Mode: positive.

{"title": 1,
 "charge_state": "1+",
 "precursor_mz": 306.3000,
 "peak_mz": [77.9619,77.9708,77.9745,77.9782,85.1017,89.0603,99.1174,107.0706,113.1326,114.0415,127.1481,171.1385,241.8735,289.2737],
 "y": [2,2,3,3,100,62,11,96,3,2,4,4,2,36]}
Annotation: Likely formula C17H36O3 ([M+NH4]+, ion C17H40NO3+). Class: Organooxygen compounds. Eluted at 12.6 min.
Annotated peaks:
  85.1017 C6H13+
  99.1174 C7H15+
  107.0706 C4H11O3+
  289.2737 C17H37O3+ loss of NH3
Chance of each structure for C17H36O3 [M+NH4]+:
  2-(2-tridecoxyethoxy)ethanol, CCCCCCCCCCCCCOCCOCCO (16%)
  2-[2-(11-methyldodecoxy)ethoxy]ethanol, CC(C)CCCCCCCCCCOCCOCCO (8%)
  CCC(C)CCCCCCCCCOCCOCCO (in silico) (3%)
  none of these (73%)

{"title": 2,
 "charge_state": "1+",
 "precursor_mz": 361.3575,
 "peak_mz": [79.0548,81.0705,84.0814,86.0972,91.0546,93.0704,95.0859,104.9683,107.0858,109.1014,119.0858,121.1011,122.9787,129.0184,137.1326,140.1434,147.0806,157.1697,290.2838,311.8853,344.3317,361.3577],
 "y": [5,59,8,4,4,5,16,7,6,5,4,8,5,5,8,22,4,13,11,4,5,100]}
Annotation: Likely formula C24H44N2 ([M+H]+, ion C24H45N2+). Eluted at 12.1 min.
Annotated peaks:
  79.0548 C6H7+
  81.0705 C6H9+
  84.0814 C5H10N+
  86.0972 C5H12N+
  91.0546 C7H7+
  93.0704 C7H9+
  95.0859 C7H11+
  107.0858 C8H11+
  109.1014 C8H13+
  119.0858 C9H11+
  137.1326 C10H17+
  140.1434 C9H18N+
  157.1697 C9H21N2+
  344.3317 C24H42N+ loss of NH3
  361.3577 C24H45N2+ precursor
Chance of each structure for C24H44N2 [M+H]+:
  CC(C)=CCCC(C)=CCCC(C)=CCN(CC=C(C)C)CCCCN (in silico) (21%)
  none of these (79%)

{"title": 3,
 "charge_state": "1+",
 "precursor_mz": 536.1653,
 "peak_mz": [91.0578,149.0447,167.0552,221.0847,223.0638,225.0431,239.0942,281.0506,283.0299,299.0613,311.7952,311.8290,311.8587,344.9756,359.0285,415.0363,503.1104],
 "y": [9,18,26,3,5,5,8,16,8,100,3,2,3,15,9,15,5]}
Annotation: No confident match or formula. Eluted at 13.6 min.

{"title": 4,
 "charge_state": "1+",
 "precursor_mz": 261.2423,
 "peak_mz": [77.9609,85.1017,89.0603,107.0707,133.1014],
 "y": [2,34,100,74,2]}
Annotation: The ion is C15H33O3+. Class: Organooxygen compounds. Eluted at 12.5 min.
Annotated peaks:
  85.1017 C6H13+
  107.0707 C4H11O3+

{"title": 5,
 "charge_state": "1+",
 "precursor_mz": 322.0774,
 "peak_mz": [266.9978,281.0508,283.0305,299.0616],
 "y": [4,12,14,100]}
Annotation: Unknown. Eluted at 12.8 min.

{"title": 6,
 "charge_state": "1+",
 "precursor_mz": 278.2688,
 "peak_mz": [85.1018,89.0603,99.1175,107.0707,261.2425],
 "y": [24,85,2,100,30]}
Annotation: Likely formula C15H32O3 ([M+NH4]+, ion C15H36NO3+). Class: Organooxygen compounds. Eluted at 12.5 min.
Annotated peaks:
  85.1018 C6H13+
  107.0707 C4H11O3+
  261.2425 C15H33O3+ loss of NH3
Chance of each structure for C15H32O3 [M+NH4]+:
  2-(2-undecoxyethoxy)ethanol, CCCCCCCCCCCOCCOCCO (40%)
  2-[2-(9-methyldecoxy)ethoxy]ethanol, CC(C)CCCCCCCCOCCOCCO (5%)
  none of these (55%)

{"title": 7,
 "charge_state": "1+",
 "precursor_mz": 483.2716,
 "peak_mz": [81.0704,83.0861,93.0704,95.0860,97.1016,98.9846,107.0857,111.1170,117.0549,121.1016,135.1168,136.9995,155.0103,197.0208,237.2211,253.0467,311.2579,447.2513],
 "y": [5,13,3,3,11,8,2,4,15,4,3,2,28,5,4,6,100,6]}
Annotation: Likely formula C22H43O9P ([M+H]+, ion C22H44O9P+). Class: Glycerophospholipids. Eluted at 12.3 min.
Annotated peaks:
  81.0704 C6H9+
  83.0861 C6H11+
  97.1016 C7H13+
  98.9846 H4O4P+
  117.0549 C5H9O3+
  155.0103 C3H8O5P+
  197.0208 C5H10O6P+
  311.2579 C19H35O3+
  447.2513 C22H40O7P+ loss of 2 H2O

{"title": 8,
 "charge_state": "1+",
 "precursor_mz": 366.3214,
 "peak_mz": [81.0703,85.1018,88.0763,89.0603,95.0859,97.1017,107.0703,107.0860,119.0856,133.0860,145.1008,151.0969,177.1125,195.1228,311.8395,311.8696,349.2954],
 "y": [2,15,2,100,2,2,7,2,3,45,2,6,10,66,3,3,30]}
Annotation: Likely formula C19H40O5 ([M+NH4]+, ion C19H44NO5+). Class: Organooxygen compounds. Eluted at 12.4 min.
Annotated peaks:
  85.1018 C6H13+
  107.0703 C4H11O3+
  151.0969 C6H15O4+
  195.1228 C8H19O5+
  349.2954 C19H41O5+ loss of NH3
Chance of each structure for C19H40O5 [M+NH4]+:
  2-[2-[2-(2-undecoxyethoxy)ethoxy]ethoxy]ethanol, CCCCCCCCCCCOCCOCCOCCOCCO (49%)
  none of these (51%)

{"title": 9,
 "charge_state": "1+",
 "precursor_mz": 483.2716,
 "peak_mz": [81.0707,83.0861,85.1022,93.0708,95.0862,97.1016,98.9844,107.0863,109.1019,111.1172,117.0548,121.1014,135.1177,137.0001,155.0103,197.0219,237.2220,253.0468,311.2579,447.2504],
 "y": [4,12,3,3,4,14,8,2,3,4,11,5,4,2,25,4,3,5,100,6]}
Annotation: Likely formula C22H43O9P ([M+H]+, ion C22H44O9P+). Class: Glycerophospholipids. Eluted at 12.5 min.
Annotated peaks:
  83.0861 C6H11+
  95.0862 C7H11+
  97.1016 C7H13+
  98.9844 H4O4P+
  111.1172 C8H15+
  117.0548 C5H9O3+
  155.0103 C3H8O5P+
  311.2579 C19H35O3+
  447.2504 C22H40O7P+ loss of 2 H2O

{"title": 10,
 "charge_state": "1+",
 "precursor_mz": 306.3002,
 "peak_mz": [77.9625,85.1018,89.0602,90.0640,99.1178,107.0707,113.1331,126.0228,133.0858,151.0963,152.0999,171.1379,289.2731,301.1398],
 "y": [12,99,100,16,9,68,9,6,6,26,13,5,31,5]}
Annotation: Likely formula C17H36O3 ([M+NH4]+, ion C17H40NO3+). Class: Organooxygen compounds. Eluted at 12.5 min.
Annotated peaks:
  85.1018 C6H13+
  99.1178 C7H15+
  107.0707 C4H11O3+
  113.1331 C8H17+
Chance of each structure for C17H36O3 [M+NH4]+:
  2-(2-tridecoxyethoxy)ethanol, CCCCCCCCCCCCCOCCOCCO (16%)
  2-[2-(11-methyldodecoxy)ethoxy]ethanol, CC(C)CCCCCCCCCCOCCOCCO (8%)
  CCC(C)CCCCCCCCCOCCOCCO (in silico) (3%)
  none of these (73%)

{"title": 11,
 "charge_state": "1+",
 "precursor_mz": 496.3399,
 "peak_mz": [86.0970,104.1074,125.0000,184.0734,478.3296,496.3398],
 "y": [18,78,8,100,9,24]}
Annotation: Lipid: LPC 16:0 (C24H50NO7P, [M+H]+). Eluted at 12.1 min.
Annotated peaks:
  86.0970 C5H12N+
  104.1074 C5H14NO+
  125.0000 C2H6O4P+
  184.0734 C5H15NO4P+
  478.3296 C24H49NO6P+ loss of H2O
  496.3398 C24H51NO7P+ precursor

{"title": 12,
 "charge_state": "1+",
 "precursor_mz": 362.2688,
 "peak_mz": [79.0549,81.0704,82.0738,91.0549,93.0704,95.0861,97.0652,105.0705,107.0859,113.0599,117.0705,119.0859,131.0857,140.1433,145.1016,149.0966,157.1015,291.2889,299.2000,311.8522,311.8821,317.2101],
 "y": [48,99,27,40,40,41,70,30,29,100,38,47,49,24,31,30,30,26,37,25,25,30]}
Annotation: The ion is C22H36NO3+. Eluted at 12.2 min.
Annotated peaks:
  79.0549 C6H7+
  81.0704 C6H9+
  91.0549 C7H7+
  93.0704 C7H9+
  95.0861 C7H11+
  97.0652 C6H9O+
  105.0705 C8H9+
  107.0859 C8H11+
  113.0599 C6H9O2+
  117.0705 C9H9+
  119.0859 C9H11+
  131.0857 C10H11+
  145.1016 C11H13+
  149.0966 C10H13O+
  157.1015 C12H13+

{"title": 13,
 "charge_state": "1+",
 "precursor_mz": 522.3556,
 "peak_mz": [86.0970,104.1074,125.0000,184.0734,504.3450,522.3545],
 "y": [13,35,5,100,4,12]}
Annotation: [M+H]+ of LPC 18:1, C26H52NO7P (rule-based lipid annotation). Double-bond position and branching are not determined. Eluted at 12.1 min.
Annotated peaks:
  86.0970 C5H12N+
  104.1074 C5H14NO+
  125.0000 C2H6O4P+
  184.0734 C5H15NO4P+
  522.3545 C26H53NO7P+ precursor

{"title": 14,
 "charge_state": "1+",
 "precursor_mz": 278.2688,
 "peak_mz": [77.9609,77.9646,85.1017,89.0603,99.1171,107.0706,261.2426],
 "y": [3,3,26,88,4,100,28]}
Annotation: Likely formula C15H32O3 ([M+NH4]+, ion C15H36NO3+). Class: Organooxygen compounds. Eluted at 12.4 min.
Annotated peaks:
  85.1017 C6H13+
  107.0706 C4H11O3+
  261.2426 C15H33O3+ loss of NH3
Chance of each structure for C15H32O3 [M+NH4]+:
  2-(2-undecoxyethoxy)ethanol, CCCCCCCCCCCOCCOCCO (40%)
  2-[2-(9-methyldecoxy)ethoxy]ethanol, CC(C)CCCCCCCCOCCOCCO (5%)
  none of these (55%)

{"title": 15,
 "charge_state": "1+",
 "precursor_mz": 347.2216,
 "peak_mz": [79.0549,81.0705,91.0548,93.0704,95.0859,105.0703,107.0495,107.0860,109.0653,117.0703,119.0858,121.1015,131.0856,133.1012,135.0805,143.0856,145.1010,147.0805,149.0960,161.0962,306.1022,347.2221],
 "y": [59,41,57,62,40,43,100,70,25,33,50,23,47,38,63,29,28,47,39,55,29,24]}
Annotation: Likely formula C21H30O4 ([M+H]+, ion C21H31O4+). Eluted at 12.3 min.
Annotated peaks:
  79.0549 C6H7+
  81.0705 C6H9+
  91.0548 C7H7+
  93.0704 C7H9+
  95.0859 C7H11+
  105.0703 C8H9+
  107.0495 C7H7O+
  107.0860 C8H11+
  109.0653 C7H9O+
  117.0703 C9H9+
  119.0858 C9H11+
  131.0856 C10H11+
  133.1012 C10H13+
  135.0805 C9H11O+
  143.0856 C11H11+
  145.1010 C11H13+
  147.0805 C10H11O+
  149.0960 C10H13O+
  161.0962 C11H13O+
  347.2221 C21H31O4+ precursor

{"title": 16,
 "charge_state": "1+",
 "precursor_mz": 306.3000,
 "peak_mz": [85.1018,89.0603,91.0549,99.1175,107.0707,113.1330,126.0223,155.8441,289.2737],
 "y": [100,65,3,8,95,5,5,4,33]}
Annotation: Likely formula C17H36O3 ([M+NH4]+, ion C17H40NO3+). Class: Organooxygen compounds. Eluted at 12.5 min.
Annotated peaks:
  85.1018 C6H13+
  99.1175 C7H15+
  107.0707 C4H11O3+
  113.1330 C8H17+
  289.2737 C17H37O3+ loss of NH3
Chance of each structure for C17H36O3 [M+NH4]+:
  2-(2-tridecoxyethoxy)ethanol, CCCCCCCCCCCCCOCCOCCO (16%)
  2-[2-(11-methyldodecoxy)ethoxy]ethanol, CC(C)CCCCCCCCCCOCCOCCO (8%)
  CCC(C)CCCCCCCCCOCCOCCO (in silico) (3%)
  none of these (73%)

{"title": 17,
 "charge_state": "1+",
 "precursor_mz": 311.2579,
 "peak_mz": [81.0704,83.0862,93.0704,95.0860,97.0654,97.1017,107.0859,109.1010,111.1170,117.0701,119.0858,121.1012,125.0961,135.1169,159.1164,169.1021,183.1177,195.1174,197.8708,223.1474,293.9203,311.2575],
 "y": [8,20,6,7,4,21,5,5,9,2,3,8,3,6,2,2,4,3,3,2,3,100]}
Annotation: The ion is C19H35O3+. Class: Glycerolipids. Eluted at 12.4 min.
Annotated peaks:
  81.0704 C6H9+
  83.0862 C6H11+
  93.0704 C7H9+
  95.0860 C7H11+
  97.0654 C6H9O+
  97.1017 C7H13+
  107.0859 C8H11+
  109.1010 C8H13+
  111.1170 C8H15+
  117.0701 C9H9+
  119.0858 C9H11+
  125.0961 C8H13O+
  135.1169 C10H15+
  159.1164 C12H15+
  311.2575 C19H35O3+ precursor

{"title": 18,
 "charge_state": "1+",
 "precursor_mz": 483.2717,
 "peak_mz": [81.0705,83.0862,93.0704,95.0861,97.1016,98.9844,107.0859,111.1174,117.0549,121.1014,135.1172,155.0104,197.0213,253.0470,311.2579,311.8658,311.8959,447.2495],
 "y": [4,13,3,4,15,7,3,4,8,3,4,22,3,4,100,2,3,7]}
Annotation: Likely formula C22H43O9P ([M+H]+, ion C22H44O9P+). Eluted at 12.6 min.
Annotated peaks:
  81.0705 C6H9+
  83.0862 C6H11+
  95.0861 C7H11+
  97.1016 C7H13+
  98.9844 H4O4P+
  111.1174 C8H15+
  117.0549 C5H9O3+
  135.1172 C10H15+
  155.0104 C3H8O5P+
  311.2579 C19H35O3+

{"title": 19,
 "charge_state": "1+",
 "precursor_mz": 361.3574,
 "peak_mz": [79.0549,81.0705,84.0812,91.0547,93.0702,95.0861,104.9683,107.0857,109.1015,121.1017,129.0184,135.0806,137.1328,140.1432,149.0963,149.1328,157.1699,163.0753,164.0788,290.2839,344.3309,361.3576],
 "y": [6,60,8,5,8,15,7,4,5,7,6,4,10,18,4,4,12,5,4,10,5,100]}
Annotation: Likely formula C24H44N2 ([M+H]+, ion C24H45N2+). Eluted at 12.3 min.
Annotated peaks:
  79.0549 C6H7+
  81.0705 C6H9+
  84.0812 C5H10N+
  91.0547 C7H7+
  93.0702 C7H9+
  95.0861 C7H11+
  107.0857 C8H11+
  109.1015 C8H13+
  137.1328 C10H17+
  140.1432 C9H18N+
  149.1328 C11H17+
  157.1699 C9H21N2+
  290.2839 C20H36N+ loss of C4H9N
  344.3309 C24H42N+ loss of NH3
  361.3576 C24H45N2+ precursor
Chance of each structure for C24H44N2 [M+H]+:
  CC(C)=CCCC(C)=CCCC(C)=CCN(CC=C(C)C)CCCCN (in silico) (21%)
  none of these (79%)

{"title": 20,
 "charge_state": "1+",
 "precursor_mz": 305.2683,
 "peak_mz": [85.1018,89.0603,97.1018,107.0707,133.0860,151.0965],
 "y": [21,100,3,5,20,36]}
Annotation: The ion is C17H37O4+. Class: Organooxygen compounds. Eluted at 12.5 min.
Annotated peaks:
  85.1018 C6H13+
  107.0707 C4H11O3+
  151.0965 C6H15O4+

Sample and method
Source given for the study: environmental samples
Mass spectrometer: Q Exactive
Study design: Surface seawater dissolved organic matter extracts from the California Current Ecosystem were analysed by native electrospray mass spectrometry. Extracts were measured with and without addition of a metal mix to study metal-binding functional metabolomics.
Preparation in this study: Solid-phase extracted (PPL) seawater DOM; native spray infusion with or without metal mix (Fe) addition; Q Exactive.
Run details: setting: California Current Ecosystem surface seawater; material: surface seawater DOM (PPL extract); treatment: metal mix added; method: native electrospray, Q Exactive
Project: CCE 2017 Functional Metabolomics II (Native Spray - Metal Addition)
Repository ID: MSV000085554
